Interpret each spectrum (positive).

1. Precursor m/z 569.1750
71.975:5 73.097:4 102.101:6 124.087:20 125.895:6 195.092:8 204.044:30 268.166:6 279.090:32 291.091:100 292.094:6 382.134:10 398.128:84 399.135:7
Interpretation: Ion C25H29N8O4S2+, likely [M+H]+ of C25H28N8O4S2; structure open. Eluted at 3.8 min.
Peaks: 398.128 = C19H20N5O3S+; 268.166 = C13H22N3O3+; 124.087 = C6H10N3+
Chance of each structure for C25H28N8O4S2 [M+H]+: Cc1cc(C)nc(NS(=O)(=O)c2ccc(NCNc3ccc(S(=O)(=O)Nc4nc(C)cc(C)n4)cc3)cc2)n1 (in silico), p=0.19; Cc1cc(NS(=O)(=O)c2ccc(NCNc3ccc(S(=O)(=O)Nc4cc(C)nc(C)n4)cc3)cc2)nc(C)n1 (in silico), p=0.03; other, p=0.78

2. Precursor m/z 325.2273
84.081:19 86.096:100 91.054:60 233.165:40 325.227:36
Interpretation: Composition C21H29N2O+; not identified further. Likely class: Carboxylic acids and derivatives. Eluted at 4.0 min.
Peaks: 325.227 = precursor; 233.165 = C14H21N2O+ (C7H8 lost); 91.054 = C7H7+; 86.096 = C5H12N+; 84.081 = C5H10N+

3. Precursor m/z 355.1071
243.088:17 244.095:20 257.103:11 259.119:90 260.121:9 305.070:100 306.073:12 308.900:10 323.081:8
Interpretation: Ion C14H19N4O5S+, likely [M+H]+ of C14H18N4O5S; structure open. Eluted at 4.1 min.
Peaks: 323.081 = C13H15N4O4S+ (CH4O lost); 305.070 = C13H13N4O3S+ (CH6O2 lost); 259.119 = C13H15N4O2+ (CH4O3S lost); 257.103 = C13H13N4O2+ (CH6O3S lost); 244.095 = C12H12N4O2+•; 243.088 = C12H11N4O2+

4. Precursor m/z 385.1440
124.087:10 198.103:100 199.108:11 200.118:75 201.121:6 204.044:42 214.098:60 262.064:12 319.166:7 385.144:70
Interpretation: Ion C18H21N6O2S+, likely [M+H]+ of C18H20N6O2S; structure open. Likely class: Benzene and substituted derivatives. Eluted at 4.1 min.
Peaks: 385.144 = precursor; 319.166 = C18H19N6+ (H2O2S lost); 262.064 = C12H12N3O2S+; 214.098 = C12H12N3O+; 200.118 = C12H14N3+; 124.087 = C6H10N3+
Chance of each structure for C18H20N6O2S [M+H]+: Cc1cc(C)nc(Nc2ccc(S(=O)(=O)Nc3nc(C)cc(C)n3)cc2)n1 (in silico), p=0.23; other, p=0.77

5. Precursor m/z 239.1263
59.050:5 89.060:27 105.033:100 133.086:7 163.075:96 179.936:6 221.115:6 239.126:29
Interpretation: Ion C13H19O4+, likely [M+H]+ of C13H18O4; structure open. Eluted at 4.2 min.
Peaks: 239.126 = precursor; 163.075 = C10H11O2+ (C3H8O2 lost); 133.086 = C6H13O3+; 105.033 = C7H5O+; 89.060 = C4H9O2+; 59.050 = C3H7O+
Chance of each structure for C13H18O4 [M+H]+: 2-[2-(2-methoxyethoxy)ethoxy]-1-phenylethanone, COCCOCCOCC(=O)c1ccccc1, p=0.14; 1-(2-hydroxypropoxy)propan-2-yl benzoate, CC(O)COCC(C)OC(=O)c1ccccc1, p=0.09; other, p=0.77

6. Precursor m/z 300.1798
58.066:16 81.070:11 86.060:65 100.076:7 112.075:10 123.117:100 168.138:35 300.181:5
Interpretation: Composition C15H26NO5+; not identified further. Eluted at 4.2 min.
Peaks: 300.181 = precursor; 168.138 = C10H18NO+; 123.117 = C9H15+; 112.075 = C6H10NO+; 100.076 = C5H10NO+; 86.060 = C4H8NO+; 81.070 = C6H9+; 58.066 = C3H8N+

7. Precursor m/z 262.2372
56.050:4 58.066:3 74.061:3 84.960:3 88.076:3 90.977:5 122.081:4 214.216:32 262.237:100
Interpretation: Composition C14H32NO3+; not identified further. Likely class: Organonitrogen compounds. Eluted at 4.3 min.
Peaks: 262.237 = precursor; 214.216 = C13H28NO+ (CH4O2 lost); 122.081 = C4H12NO3+; 88.076 = C4H10NO+; 74.061 = C3H8NO+; 58.066 = C3H8N+; 56.050 = C3H6N+
Chance of each structure for C14H32NO3 [M]+: CCCCCCCCCC[N+](O)(CCO)CCO (in silico), p=0.15; other, p=0.85

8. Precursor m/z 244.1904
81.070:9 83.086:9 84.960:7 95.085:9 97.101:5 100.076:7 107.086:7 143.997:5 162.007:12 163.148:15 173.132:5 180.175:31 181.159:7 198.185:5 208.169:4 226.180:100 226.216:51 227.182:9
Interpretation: Ion C13H26NO3+, likely [M+H]+ of C13H25NO3; structure open. Likely class: Fatty Acyls. Eluted at 4.4 min.
Peaks: 226.180 = C13H24NO2+ (H2O lost); 208.169 = C13H22NO+ (2 H2O lost); 198.185 = C12H24NO+ (CH2O2 lost); 181.159 = C12H21O+ (CH5NO2 lost); 180.175 = C12H22N+ (CH2O2 + H2O lost); 173.132 = C13H17+ (H9NO3 lost); 163.148 = C12H19+ (CH7NO3 lost); 107.086 = C8H11+; 100.076 = C5H10NO+; 97.101 = C7H13+; 95.085 = C7H11+; 83.086 = C6H11+; 81.070 = C6H9+
Chance of each structure for C13H25NO3 [M+H]+: 13-amino-13-oxotridecanoic acid, NC(=O)CCCCCCCCCCCC(=O)O (in silico), p=0.21; other, p=0.79

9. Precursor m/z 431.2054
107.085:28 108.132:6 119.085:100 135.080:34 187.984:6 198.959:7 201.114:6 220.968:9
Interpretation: Composition C24H31O7+; not identified further. Eluted at 4.5 min.
Peaks: 135.080 = C9H11O+; 119.085 = C9H11+; 107.085 = C8H11+

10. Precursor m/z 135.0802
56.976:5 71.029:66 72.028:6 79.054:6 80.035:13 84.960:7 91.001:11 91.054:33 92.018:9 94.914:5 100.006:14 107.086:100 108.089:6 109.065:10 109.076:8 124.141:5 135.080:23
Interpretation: Ion C9H11O+, likely [M+H]+ of C9H10O; structure open. Eluted at 4.5 min.
Peaks: 135.080 = precursor; 109.065 = C7H9O+ (C2H2 lost); 107.086 = C8H11+ (CO lost); 91.054 = C7H7+ (C2H4O lost); 79.054 = C6H7+ (C3H4O lost)
Chance of each structure for C9H10O [M+H]+: 2,4-Dimethylbenzaldehyde, Cc1ccc(C=O)c(C)c1, p=0.11; 3,4-Dimethylbenzaldehyde, Cc1ccc(C=O)cc1C, p=0.09; 3,5-Dimethylbenzaldehyde, Cc1cc(C)cc(C=O)c1, p=0.05; 2,3-Dimethylbenzaldehyde, Cc1cccc(C=O)c1C, p=0.04; other, p=0.71

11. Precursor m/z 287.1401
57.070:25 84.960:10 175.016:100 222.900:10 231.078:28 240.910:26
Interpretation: Ion C14H24O4P+, likely [M+H]+ of C14H23O4P; structure open. Eluted at 4.6 min.
Peaks: 231.078 = C10H16O4P+ (C4H8 lost); 175.016 = C6H8O4P+; 57.070 = C4H9+
Chance of each structure for C14H23O4P [M+H]+: (2,4-ditert-butylphenyl) dihydrogen phosphate, CC(C)(C)c1ccc(OP(=O)(O)O)c(C(C)(C)C)c1, p=0.30; (3,5-ditert-butylphenyl) dihydrogen phosphate, CC(C)(C)c1cc(OP(=O)(O)O)cc(C(C)(C)C)c1, p=0.20; other, p=0.50

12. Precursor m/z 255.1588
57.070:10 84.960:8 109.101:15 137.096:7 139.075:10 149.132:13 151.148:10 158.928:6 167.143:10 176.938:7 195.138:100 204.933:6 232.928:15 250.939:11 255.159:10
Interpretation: Ion C14H23O4+, likely [M+H]+ of C14H22O4; structure open. Eluted at 4.7 min.
Peaks: 255.159 = precursor; 195.138 = C12H19O2+ (C2H4O2 lost); 167.143 = C11H19O+ (C3H4O3 lost); 151.148 = C11H19+; 149.132 = C11H17+; 139.075 = C8H11O2+; 137.096 = C9H13O+; 109.101 = C8H13+; 57.070 = C4H9+

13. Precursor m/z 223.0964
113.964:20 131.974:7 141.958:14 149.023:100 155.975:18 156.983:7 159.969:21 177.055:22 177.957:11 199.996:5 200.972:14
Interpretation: Diethyl phthalate, CCOC(=O)c1ccccc1C(=O)OCC; C12H14O4, [M+H]+. No standard was run. Eluted at 4.9 min.
Peaks: 177.055 = C10H9O3+ (C2H6O lost); 149.023 = C8H5O3+ (C4H10O lost)
Chance of each structure for C12H14O4 [M+H]+: Diethyl phthalate, CCOC(=O)c1ccccc1C(=O)OCC, p=0.94; other, p=0.06

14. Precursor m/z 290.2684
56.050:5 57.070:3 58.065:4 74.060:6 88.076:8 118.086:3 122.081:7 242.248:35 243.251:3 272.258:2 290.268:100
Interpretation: Ion C16H36NO3+, likely [M+H]+ of C16H35NO3; structure open. Likely class: Organonitrogen compounds. Eluted at 5.0 min.
Peaks: 290.268 = precursor; 272.258 = C16H34NO2+ (H2O lost); 242.248 = C15H32NO+ (CH4O2 lost); 122.081 = C4H12NO3+; 118.086 = C5H12NO2+; 88.076 = C4H10NO+; 74.060 = C3H8NO+; 58.065 = C3H8N+; 57.070 = C4H9+; 56.050 = C3H6N+
Chance of each structure for C16H35NO3 [M+H]+: N,N-bis(2-hydroxyethyl)dodecan-1-amine oxide, CCCCCCCCCCCC[N+]([O-])(CCO)CCO, p=0.49; other, p=0.51

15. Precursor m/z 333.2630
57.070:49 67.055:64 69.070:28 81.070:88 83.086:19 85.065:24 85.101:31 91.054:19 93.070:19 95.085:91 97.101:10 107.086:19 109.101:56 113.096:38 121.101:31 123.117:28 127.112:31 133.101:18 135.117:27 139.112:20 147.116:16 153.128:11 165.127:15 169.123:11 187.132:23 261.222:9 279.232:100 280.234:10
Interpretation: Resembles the [M+H]+ spectrum of FA 18:1;O2 (m/z 315.2530); the precursor differs by +H2O. Ion formula C18H37O5+. Reads as water added: a hydrated form, or a less dehydrated ion of the same compound. The formula is firmer than the structure. Eluted at 5.0 min.
Peaks: 279.232 = C18H31O2+ (3 H2O lost); 261.222 = C18H29O+ (H8O4 lost); 187.132 = C10H19O3+; 169.123 = C10H17O2+; 165.127 = C11H17O+; 153.128 = C10H17O+; 147.116 = C11H15+; 139.112 = C9H15O+; 135.117 = C10H15+; 133.101 = C10H13+; 127.112 = C8H15O+; 123.117 = C9H15+; 121.101 = C9H13+; 113.096 = C7H13O+; 109.101 = C8H13+; 107.086 = C8H11+; 97.101 = C7H13+; 95.085 = C7H11+; 93.070 = C7H9+; 91.054 = C7H7+; 85.101 = C6H13+; 85.065 = C5H9O+; 83.086 = C6H11+; 81.070 = C6H9+; 69.070 = C5H9+; 67.055 = C5H7+; 57.070 = C4H9+

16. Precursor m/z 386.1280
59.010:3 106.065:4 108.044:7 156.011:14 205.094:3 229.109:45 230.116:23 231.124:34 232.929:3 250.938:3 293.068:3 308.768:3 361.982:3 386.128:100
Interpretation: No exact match. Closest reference: Sulfapyrazole, Cc1cc(NS(=O)(=O)c2ccc(N)cc2)n(-c2ccccc2)n1 ([M+H]+ 329.1067), shifted by +57.0215 (+C2H3NO). Likely C18H19N5O3S, observed as [M+H]+. The link is tentative. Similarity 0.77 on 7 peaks. Eluted at 5.1 min.
Peaks: 386.128 = precursor; 293.068 = C15H9N4O3+ (C3H11NS lost); 231.124 = C12H15N4O+; 230.116 = C12H14N4O+•; 229.109 = C12H13N4O+; 156.011 = C6H6NO2S+; 108.044 = C6H6NO+; 106.065 = C7H8N+

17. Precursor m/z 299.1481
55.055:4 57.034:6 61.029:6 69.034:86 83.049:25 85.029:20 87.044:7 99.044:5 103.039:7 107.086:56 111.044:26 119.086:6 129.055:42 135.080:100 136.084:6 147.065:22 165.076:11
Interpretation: Ion C15H23O6+, likely [M+H]+ of C15H22O6; structure open. Eluted at 5.5 min.
Peaks: 165.076 = C6H13O5+; 147.065 = C6H11O4+; 135.080 = C9H11O+; 129.055 = C6H9O3+; 119.086 = C9H11+; 111.044 = C6H7O2+; 107.086 = C8H11+; 103.039 = C4H7O3+; 99.044 = C5H7O2+; 87.044 = C4H7O2+; 85.029 = C4H5O2+; 83.049 = C5H7O+; 69.034 = C4H5O+; 61.029 = C2H5O2+; 57.034 = C3H5O+; 55.055 = C4H7+
Chance of each structure for C15H22O6 [M+H]+: Cc1ccc(C2OCC(O)C(C(O)C(O)CO)O2)cc1C, p=0.14; Cc1ccc(C2OC(CO)C(O)C(C(O)CO)O2)cc1C, p=0.11; Cc1ccc(C2OCC(O)C(C(O)C(O)CO)O2)c(C)c1, p=0.05; other, p=0.70

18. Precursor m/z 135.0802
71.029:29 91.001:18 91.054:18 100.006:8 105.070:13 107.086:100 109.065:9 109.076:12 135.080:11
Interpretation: Ion C9H11O+, likely [M+H]+ of C9H10O; structure open. Likely class: Benzene and substituted derivatives. Eluted at 5.5 min.
Peaks: 135.080 = precursor; 109.065 = C7H9O+ (C2H2 lost); 107.086 = C8H11+ (CO lost); 105.070 = C8H9+ (CH2O lost); 91.054 = C7H7+ (C2H4O lost)
Chance of each structure for C9H10O [M+H]+: 2,4-Dimethylbenzaldehyde, Cc1ccc(C=O)c(C)c1, p=0.15; 3,4-Dimethylbenzaldehyde, Cc1ccc(C=O)cc1C, p=0.09; 3,5-Dimethylbenzaldehyde, Cc1cc(C)cc(C=O)c1, p=0.05; 2,3-Dimethylbenzaldehyde, Cc1cccc(C=O)c1C, p=0.04; other, p=0.67

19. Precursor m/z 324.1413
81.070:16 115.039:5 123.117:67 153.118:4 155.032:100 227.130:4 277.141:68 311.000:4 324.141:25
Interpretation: Ion C14H23NNaO6+, likely [M+Na]+ of C14H23NO6; structure open. Likely class: Fatty Acyls. Eluted at 5.5 min.
Peaks: 324.141 = precursor; 155.032 = C5H8NaO4+; 123.117 = C9H15+; 115.039 = C5H7O3+; 81.070 = C6H9+

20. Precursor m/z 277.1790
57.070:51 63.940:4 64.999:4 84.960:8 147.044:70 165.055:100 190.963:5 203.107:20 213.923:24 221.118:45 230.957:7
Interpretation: Ion C17H25O3+, likely [M+H]+ of C17H24O3; structure open. Likely class: Cinnamic acids and derivatives. Eluted at 5.9 min.
Peaks: 221.118 = C13H17O3+ (C4H8 lost); 203.107 = C13H15O2+ (C4H10O lost); 165.055 = C9H9O3+; 147.044 = C9H7O2+; 57.070 = C4H9+
Chance of each structure for C17H24O3 [M+H]+: 3,5-Di-tert-butyl-4-hydroxycinnamic acid, (E)-, CC(C)(C)c1cc(C=CC(=O)O)cc(C(C)(C)C)c1O, p=0.58; 6,8-ditert-butyl-2-hydroxy-2,3-dihydrochromen-4-one, CC(C)(C)c1cc2c(c(C(C)(C)C)c1)OC(O)CC2=O, p=0.04; other, p=0.38

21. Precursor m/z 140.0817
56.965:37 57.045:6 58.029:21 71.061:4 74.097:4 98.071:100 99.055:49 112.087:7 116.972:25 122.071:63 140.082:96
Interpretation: Composition C6H10N3O+; not identified further. Likely class: Organonitrogen compounds. Eluted at 6.1 min.
Peaks: 140.082 = precursor; 122.071 = C6H8N3+ (H2O lost); 112.087 = C5H10N3+ (CO lost); 99.055 = C4H7N2O+ (C2H3N lost); 98.071 = C4H8N3+ (C2H2O lost); 71.061 = C3H7N2+ (C3H3NO lost); 58.029 = C2H4NO+ (C4H6N2 lost); 57.045 = C2H5N2+ (C4H5NO lost)

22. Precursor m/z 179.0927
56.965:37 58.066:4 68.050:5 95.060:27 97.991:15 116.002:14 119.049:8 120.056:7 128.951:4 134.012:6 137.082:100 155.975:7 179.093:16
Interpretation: Composition C8H11N4O+; not identified further. This ion alone may not settle the call. Eluted at 6.2 min.
Peaks: 179.093 = precursor; 137.082 = C6H9N4+ (C2H2O lost); 120.056 = C6H6N3+ (C2H5NO lost); 95.060 = C5H7N2+ (C3H4N2O lost); 68.050 = C4H6N+; 58.066 = C3H8N+

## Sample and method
Mass spectrometer: Q Exactive
Sample metadata: run type: blank; method: C18 RP-UHPLC Q Exactive positive
Project: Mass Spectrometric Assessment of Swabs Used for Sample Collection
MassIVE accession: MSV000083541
